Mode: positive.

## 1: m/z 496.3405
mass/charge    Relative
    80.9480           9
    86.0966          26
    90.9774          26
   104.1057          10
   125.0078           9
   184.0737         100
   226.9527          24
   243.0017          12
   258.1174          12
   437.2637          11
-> The ion is C24H51NO7P+. Likely class: Glycerophospholipids. Estimated probability 0.99. Retention time: 371 s.

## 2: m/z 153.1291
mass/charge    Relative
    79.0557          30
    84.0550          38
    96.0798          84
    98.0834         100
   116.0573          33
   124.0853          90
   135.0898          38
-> No confident match or formula. Retention time: 386 s.

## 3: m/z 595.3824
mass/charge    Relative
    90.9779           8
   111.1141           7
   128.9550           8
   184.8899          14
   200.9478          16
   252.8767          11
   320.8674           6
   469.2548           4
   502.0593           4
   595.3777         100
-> No confident match or formula. Retention time: 396 s.

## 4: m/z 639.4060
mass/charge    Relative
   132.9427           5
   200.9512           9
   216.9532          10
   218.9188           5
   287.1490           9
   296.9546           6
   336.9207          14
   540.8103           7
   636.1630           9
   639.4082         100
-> Unknown. Retention time: 396 s.

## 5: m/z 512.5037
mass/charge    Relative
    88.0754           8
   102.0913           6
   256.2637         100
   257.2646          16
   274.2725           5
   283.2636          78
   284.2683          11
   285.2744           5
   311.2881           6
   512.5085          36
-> Assigned ions: 283.2636 C18H35O2+, 256.2637 C16H34NO+. The ion is C32H66NO3+. Estimated probability 0.99. Retention time: 403 s.

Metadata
Source given for the study: multiple bacteria species
MS platform: maXis
Study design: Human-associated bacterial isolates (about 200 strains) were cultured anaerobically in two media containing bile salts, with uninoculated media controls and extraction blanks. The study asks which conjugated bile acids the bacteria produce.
This injection: method: polar C18 reverse phase, positive ESI, maXis Q-ToF; strain: Fusobacterium sp. CM21; medium: reinforced clostridial medium with bile salts; time: 72 h anaerobic incubation; extract: methanol; material: bacterial culture
Study: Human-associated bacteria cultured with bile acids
